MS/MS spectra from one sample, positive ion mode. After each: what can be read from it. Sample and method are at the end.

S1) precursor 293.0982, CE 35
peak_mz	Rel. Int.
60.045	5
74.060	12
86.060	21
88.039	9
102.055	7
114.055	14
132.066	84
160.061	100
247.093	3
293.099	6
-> [M+H]+, C10H16N2O8, C(CN(CC(=O)O)CC(=O)O)N(CC(=O)O)CC(=O)O, EDTA [level 2]. Belongs to Organic acids and derivatives > Carboxylic acids and derivatives. Elutes at 14.6 min.
Peaks: 60.045: C2H6NO+; 74.060: C3H8NO+; 86.060: C4H8NO+; 88.039: C3H6NO2+; 102.055: C4H8NO2+ (C6H9NO6 lost); 114.055: C5H8NO2+ (C5H9NO6 lost); 132.066: C5H10NO3+ (C5H7NO5 lost); 160.061: C6H10NO4+ (*CCN(CC(=O)O)CC(=O)O); 247.093: C9H15N2O6+ (CH2O2 lost); 293.099: C10H17N2O8+ (precursor)

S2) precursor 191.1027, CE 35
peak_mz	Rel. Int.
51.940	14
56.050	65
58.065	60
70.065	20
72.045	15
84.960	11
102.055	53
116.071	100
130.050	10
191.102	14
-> Likely formula C7H14N2O4 ([M+H]+, ion C7H15N2O4+). Class: Carboxylic acids and derivatives. (p = 0.97). Elutes at 14.7 min.
Peaks: 56.050: C3H6N+ (C4H9NO4 lost); 58.065: C3H8N+ (C4H7NO4 lost); 70.065: C4H8N+ (C3H7NO4 lost); 72.045: C3H6NO+ (C4H9NO3 lost); 102.055: C4H8NO2+ (C3H7NO2 lost); 116.071: C5H10NO2+ (C2H5NO2 lost); 130.050: C5H8NO3+ (C2H7NO lost); 191.102: C7H15N2O4+ (precursor)

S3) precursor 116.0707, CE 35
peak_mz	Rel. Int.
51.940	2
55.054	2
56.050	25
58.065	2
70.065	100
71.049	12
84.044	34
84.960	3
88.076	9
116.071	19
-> Ion formula C5H10NO2+; adduct and structure open. Class: Carboxylic acids and derivatives. (p = 1.00). Elutes at 14.7 min.
Peaks: 56.050: C3H6N+ (C2H4O2 lost); 70.065: C4H8N+ (CH2O2 lost); 71.049: C4H7O+ (CH3NO lost); 84.044: C4H6NO+ (CH4O lost); 88.076: C4H10NO+ (CO lost); 116.071: C5H10NO2+ (precursor)

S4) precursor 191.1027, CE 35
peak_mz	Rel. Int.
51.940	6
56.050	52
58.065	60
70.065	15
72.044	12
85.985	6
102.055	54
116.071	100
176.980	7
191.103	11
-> Likely formula C7H14N2O4 ([M+H]+, ion C7H15N2O4+). Class: Carboxylic acids and derivatives. (p = 0.97). Elutes at 14.7 min.
Peaks: 56.050: C3H6N+ (C4H9NO4 lost); 58.065: C3H8N+ (C4H7NO4 lost); 70.065: C4H8N+ (C3H7NO4 lost); 72.044: C3H6NO+ (C4H9NO3 lost); 102.055: C4H8NO2+ (C3H7NO2 lost); 116.071: C5H10NO2+ (C2H5NO2 lost); 191.103: C7H15N2O4+ (precursor)

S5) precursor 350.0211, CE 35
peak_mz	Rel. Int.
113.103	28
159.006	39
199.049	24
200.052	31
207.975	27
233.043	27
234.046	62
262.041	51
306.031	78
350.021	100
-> Unassigned. Elutes at 14.7 min.

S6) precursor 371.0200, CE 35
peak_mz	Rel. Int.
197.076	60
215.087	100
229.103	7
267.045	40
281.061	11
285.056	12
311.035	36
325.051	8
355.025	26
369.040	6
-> Not annotated. Elutes at 14.6 min.

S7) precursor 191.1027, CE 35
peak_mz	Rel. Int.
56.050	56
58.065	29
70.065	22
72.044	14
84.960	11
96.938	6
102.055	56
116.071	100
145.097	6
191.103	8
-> Likely formula C7H14N2O4 ([M+H]+, ion C7H15N2O4+). Class: Carboxylic acids and derivatives. (p = 0.97). Elutes at 14.6 min.
Peaks: 56.050: C3H6N+ (C4H9NO4 lost); 58.065: C3H8N+ (C4H7NO4 lost); 70.065: C4H8N+ (C3H7NO4 lost); 72.044: C3H6NO+ (C4H9NO3 lost); 102.055: C4H8NO2+ (C3H7NO2 lost); 116.071: C5H10NO2+ (C2H5NO2 lost); 145.097: C6H13N2O2+ (CH2O2 lost); 191.103: C7H15N2O4+ (precursor)

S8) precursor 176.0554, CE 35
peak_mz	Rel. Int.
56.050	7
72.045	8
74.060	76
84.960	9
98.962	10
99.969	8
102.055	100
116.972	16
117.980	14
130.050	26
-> Likely formula C6H9NO5 ([M+H]+, ion C6H10NO5+). Class: Carboxylic acids and derivatives. (p = 0.94). Elutes at 14.7 min.
Peaks: 56.050: C3H6N+ (C3H4O5 lost); 72.045: C3H6NO+ (C3H4O4 lost); 74.060: C3H8NO+ (C3H2O4 lost); 102.055: C4H8NO2+ (C2H2O3 lost); 130.050: C5H8NO3+ (CH2O2 lost)

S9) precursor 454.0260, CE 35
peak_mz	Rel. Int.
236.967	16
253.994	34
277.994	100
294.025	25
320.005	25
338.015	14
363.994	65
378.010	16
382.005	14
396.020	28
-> No confident match or formula. Elutes at 14.6 min.

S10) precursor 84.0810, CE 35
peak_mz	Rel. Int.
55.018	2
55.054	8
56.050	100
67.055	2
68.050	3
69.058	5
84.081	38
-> Ion formula C5H10N+; adduct and structure open. (p = 1.00). Elutes at 14.7 min.
Peaks: 55.054: C4H7+ (CH3N lost); 56.050: C3H6N+ (C2H4 lost); 84.081: C5H10N+ (precursor)
Chance of each structure: 0.07 Prolinol, OCC1CCCN1 as [M+H-H2O]+; 0.07 piperidin-3-ol, OC1CCCNC1 as [M+H-H2O]+; 0.05 Tetrahydropyridine, C1=CNCCC1 as [M+H]+; 0.81 not listed

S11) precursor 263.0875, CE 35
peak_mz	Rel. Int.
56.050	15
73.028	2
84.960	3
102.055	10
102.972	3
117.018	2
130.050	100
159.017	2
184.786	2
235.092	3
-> Likely formula C9H14N2O7 ([M+H]+, ion C9H15N2O7+). Class: Carboxylic acids and derivatives. (p = 0.96). Elutes at 14.7 min.
Peaks: 56.050: C3H6N+; 102.055: C4H8NO2+ (C5H7NO5 lost); 130.050: C5H8NO3+ (C4H7NO4 lost)
Chance of each structure for C9H14N2O7 [M+H]+: 0.21 O=CN(CCN(CC(=O)O)CC(=O)O)CC(=O)O (in silico); 0.79 not listed

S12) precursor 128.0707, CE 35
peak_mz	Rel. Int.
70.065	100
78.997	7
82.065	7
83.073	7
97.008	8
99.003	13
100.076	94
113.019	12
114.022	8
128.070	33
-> Ion formula C6H10NO2+; adduct and structure open. (p = 0.99). Elutes at 14.6 min.
Peaks: 70.065: C4H8N+ (C2H2O2 lost); 82.065: C5H8N+ (CH2O2 lost); 100.076: C5H10NO+ (CO lost); 128.070: C6H10NO2+ (precursor)
Chance of each structure for C6H9NO2 [M+H]+: 0.21 5,6,7,7a-tetrahydro-3H-pyrrolo[1,2-c][1,3]oxazol-1-one, O=C1OCN2CCCC12; 0.79 not listed

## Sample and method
Acquired on: Thermo Orbitrap ID-X tribrid
Run details: run type: pooled QC; chromatography: Reversed phase; Thermo Accucore C18 (100 2.1mm, 2.6um); material: Blood (plasma)
Project: Metabolomics of COVID patients
